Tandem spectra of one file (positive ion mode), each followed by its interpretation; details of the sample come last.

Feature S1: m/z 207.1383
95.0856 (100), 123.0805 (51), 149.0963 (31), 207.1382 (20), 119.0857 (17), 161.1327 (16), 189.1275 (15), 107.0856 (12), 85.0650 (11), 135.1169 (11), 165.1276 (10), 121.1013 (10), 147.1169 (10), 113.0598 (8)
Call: The ion is C13H19O2+. RT = 1.9 min

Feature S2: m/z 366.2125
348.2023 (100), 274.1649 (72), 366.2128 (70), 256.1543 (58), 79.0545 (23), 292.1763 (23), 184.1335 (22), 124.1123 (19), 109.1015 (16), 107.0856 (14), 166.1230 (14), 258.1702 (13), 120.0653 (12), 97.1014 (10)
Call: The ion is C16H32NO8+. RT = 2.0 min

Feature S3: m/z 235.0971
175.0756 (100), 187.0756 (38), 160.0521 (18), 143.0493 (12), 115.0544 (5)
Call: The ion is C13H15O4+. RT = 1.9 min.
Ranked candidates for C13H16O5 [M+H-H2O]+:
COc1cc(C2OCC3C(O)OCC23)ccc1O (in silico): 11%
not listed: 89%

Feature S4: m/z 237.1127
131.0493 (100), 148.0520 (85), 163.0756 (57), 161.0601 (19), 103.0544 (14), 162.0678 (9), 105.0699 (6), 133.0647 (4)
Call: The ion is C13H17O4+. RT = 1.8 min

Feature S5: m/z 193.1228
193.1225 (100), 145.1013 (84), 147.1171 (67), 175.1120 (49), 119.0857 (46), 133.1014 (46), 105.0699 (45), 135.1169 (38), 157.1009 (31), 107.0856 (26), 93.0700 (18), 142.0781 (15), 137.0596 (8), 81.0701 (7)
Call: The ion is C12H17O2+. RT = 1.6 min

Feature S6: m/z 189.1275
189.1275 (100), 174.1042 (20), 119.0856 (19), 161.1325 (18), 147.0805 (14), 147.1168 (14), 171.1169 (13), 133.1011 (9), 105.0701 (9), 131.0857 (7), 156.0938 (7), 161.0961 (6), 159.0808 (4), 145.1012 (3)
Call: The ion is C13H17O+. RT = 2.0 min

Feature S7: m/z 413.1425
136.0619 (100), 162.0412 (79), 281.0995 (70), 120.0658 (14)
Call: N6-Threonylcarbamoyladenosine, C15H20N6O8, [M+H]+, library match (level 2). SMILES CC(O)C(NC(=O)Nc1ncnc2c1ncn2C1OC(CO)C(O)C1O)C(=O)O. RT = 1.7 min

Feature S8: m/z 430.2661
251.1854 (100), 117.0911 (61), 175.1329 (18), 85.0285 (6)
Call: C18H40NO10+; most likely C18H36O10 as [M+NH4]+. No structure assigned. Class: Organooxygen compounds. RT = 2.1 min

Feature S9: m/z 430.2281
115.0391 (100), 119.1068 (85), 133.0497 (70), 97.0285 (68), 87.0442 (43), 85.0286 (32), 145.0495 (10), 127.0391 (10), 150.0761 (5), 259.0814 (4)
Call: C17H36NO11+; most likely C17H32O11 as [M+NH4]+. No structure assigned. Class: Fatty Acyls. RT = 2.0 min

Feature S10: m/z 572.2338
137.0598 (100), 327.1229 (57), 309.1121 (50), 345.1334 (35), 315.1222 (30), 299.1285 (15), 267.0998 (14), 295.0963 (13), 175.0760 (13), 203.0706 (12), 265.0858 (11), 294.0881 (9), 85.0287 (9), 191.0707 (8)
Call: C26H38NO13+; most likely C26H34O13 as [M+NH4]+. No structure assigned. RT = 2.1 min.
Ranked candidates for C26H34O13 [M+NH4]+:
COc1cc(C2OCC(O)(Cc3ccc(OC4OC(CO)C(O)C(O)C4O)c(OC)c3)C2(O)CO)ccc1O: 6%
COc1cc(CC2(O)COC(c3ccc(OC4OC(CO)C(O)C(O)C4O)c(OC)c3)C2(O)CO)ccc1O: 4%
not listed: 90%

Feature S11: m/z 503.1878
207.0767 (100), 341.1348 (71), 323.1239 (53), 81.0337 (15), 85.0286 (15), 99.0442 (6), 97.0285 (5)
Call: C21H31N2O12+; most likely C21H30N2O12 as [M+H]+. No structure assigned. RT = 1.7 min

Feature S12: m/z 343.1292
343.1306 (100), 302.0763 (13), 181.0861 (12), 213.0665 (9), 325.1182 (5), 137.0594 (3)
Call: Unassigned. RT = 2.0 min

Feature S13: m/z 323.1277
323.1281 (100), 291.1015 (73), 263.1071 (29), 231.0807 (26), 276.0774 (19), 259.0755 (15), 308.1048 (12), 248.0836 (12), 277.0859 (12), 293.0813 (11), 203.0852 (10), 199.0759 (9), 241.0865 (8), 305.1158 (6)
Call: The ion is C20H19O4+. RT = 1.9 min

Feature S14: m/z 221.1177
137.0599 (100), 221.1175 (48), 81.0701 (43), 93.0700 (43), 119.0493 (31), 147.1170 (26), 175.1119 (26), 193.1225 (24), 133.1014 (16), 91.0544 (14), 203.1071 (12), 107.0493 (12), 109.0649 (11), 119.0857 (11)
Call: The ion is C13H17O3+. RT = 1.7 min

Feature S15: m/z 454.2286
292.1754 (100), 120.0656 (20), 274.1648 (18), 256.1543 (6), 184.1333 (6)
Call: The ion is C19H36NO11+. RT = 2.1 min

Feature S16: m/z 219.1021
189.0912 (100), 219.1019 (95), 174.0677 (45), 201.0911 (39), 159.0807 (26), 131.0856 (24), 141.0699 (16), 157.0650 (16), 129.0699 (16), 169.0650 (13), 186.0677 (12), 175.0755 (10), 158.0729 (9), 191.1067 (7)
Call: The ion is C13H15O3+. RT = 2.1 min

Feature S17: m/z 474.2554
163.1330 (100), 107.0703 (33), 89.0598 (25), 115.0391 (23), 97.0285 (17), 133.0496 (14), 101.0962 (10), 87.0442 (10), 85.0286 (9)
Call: C19H40NO12+; most likely C19H36O12 as [M+NH4]+. No structure assigned. Class: Organooxygen compounds. RT = 2.2 min

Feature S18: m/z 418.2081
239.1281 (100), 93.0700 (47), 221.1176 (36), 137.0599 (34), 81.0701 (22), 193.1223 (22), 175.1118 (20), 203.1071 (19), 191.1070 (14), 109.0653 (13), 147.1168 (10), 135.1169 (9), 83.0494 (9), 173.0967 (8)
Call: C19H32NO9+; most likely C19H28O9 as [M+NH4]+. No structure assigned. RT = 1.7 min

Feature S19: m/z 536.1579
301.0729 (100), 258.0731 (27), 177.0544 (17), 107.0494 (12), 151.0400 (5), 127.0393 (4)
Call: Unknown. RT = 2.1 min

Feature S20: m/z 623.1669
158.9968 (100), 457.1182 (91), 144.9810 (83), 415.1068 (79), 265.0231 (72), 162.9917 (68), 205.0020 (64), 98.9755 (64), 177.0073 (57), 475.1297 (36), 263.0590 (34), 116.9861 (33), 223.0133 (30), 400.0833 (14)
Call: No annotation. RT = 1.9 min

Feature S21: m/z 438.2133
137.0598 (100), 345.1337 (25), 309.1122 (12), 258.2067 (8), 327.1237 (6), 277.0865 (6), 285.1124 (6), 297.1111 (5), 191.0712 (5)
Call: C22H32NO8+; most likely C22H28O8 as [M+NH4]+. No structure assigned. RT = 2.1 min

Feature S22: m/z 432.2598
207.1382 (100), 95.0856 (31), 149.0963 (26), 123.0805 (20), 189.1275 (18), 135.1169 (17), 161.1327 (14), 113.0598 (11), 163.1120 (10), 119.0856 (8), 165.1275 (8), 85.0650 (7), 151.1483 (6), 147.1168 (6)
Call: C21H38NO8+; most likely C21H34O8 as [M+NH4]+. No structure assigned. RT = 1.9 min

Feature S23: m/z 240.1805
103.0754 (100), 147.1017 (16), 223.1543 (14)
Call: C10H22O5, seen as [M+NH4]+; assigned to Tetraglyme, COCCOCCOCCOCCOC. RT = 2.0 min.
Ranked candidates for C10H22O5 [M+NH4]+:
Tetraglyme, COCCOCCOCCOCCOC: 97%
not listed: 3%

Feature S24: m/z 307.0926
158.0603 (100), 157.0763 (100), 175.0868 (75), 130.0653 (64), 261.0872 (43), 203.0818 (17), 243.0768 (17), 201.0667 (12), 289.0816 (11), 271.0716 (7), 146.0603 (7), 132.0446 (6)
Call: C14H15N2O6+; most likely C14H14N2O6 as [M+H]+. No structure assigned. RT = 1.8 min

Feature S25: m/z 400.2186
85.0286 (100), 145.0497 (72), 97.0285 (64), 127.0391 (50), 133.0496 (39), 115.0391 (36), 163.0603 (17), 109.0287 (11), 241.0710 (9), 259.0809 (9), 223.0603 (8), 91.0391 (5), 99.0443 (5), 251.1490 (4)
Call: C16H34NO10+; most likely C16H30O10 as [M+NH4]+. No structure assigned. Class: Fatty Acyls. RT = 1.9 min.
Ranked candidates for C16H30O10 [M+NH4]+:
CC(C)CCOC1OC(COC2OCC(O)C(O)C2O)C(O)C(O)C1O: 13%
CCCCCOC1OC(COC2OCC(O)C(O)C2O)C(O)C(O)C1O (in silico): 7%
not listed: 80%

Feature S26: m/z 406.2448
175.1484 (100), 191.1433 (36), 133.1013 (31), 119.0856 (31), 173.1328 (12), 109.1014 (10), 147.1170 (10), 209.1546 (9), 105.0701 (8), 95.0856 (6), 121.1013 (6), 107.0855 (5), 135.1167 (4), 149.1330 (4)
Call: C19H36NO8+; most likely C19H32O8 as [M+NH4]+. No structure assigned. RT = 1.9 min

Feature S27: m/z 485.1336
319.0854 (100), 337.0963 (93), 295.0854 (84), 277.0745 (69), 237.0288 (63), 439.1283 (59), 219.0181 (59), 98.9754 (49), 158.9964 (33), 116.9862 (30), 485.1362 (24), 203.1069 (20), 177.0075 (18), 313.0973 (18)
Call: Unknown. RT = 1.7 min

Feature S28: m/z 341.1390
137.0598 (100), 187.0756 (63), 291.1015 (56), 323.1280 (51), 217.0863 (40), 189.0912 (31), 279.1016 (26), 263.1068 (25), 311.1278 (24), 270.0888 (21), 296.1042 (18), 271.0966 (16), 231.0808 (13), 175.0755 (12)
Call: The ion is C20H21O5+. RT = 1.9 min

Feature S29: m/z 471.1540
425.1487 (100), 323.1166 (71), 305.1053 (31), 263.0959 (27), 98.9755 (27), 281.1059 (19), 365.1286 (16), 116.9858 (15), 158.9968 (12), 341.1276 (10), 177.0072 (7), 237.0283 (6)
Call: No confident match or formula. RT = 2.0 min

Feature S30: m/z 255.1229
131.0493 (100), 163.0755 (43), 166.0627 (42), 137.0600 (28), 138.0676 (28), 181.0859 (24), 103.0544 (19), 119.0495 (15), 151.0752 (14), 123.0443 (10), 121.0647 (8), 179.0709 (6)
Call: The ion is C13H19O5+. RT = 1.8 min

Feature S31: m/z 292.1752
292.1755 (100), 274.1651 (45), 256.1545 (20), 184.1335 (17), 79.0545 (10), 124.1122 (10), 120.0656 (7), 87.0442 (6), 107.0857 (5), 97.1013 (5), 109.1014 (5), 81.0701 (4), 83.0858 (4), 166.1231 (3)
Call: The ion is C13H26NO6+. RT = 2.2 min

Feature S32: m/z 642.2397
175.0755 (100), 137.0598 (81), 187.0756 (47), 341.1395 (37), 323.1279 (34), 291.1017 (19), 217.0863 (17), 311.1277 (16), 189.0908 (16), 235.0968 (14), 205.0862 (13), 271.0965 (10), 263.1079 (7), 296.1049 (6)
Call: C29H40NO15+; most likely C29H36O15 as [M+NH4]+. No structure assigned. Class: Lignan glycosides. RT = 2.1 min

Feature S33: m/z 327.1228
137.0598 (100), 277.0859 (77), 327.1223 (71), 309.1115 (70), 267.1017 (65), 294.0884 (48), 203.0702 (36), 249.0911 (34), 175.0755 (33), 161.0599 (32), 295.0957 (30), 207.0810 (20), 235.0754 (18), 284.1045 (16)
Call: The ion is C19H19O5+. RT = 2.1 min.
Ranked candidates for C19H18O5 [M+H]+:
COc1cc(C2Cc3cc(C=CC=O)cc(OC)c3O2)ccc1O: 23%
COc1cc(C=Cc2cc(O)c(OC)cc2C=CC=O)ccc1O (in silico): 4%
COc1cc(-c2cc(C)c(-c3ccc(O)c(OC)c3)o2)ccc1O: 3%
not listed: 70%

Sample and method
Organism: Cucumis melo
Acquired on: Q Exactive
Study design: Melon plants were inoculated with Pseudomonas strains (1606, 3610, or both) or Bacbacillus FZB42 and compared with uninoculated controls. Metabolites were profiled in roots, stems, leaves and soil to see how bacterization alters the metabolome.
Treatment: Bacillus FZB42
Material: stem 5
Study: bacterized plants
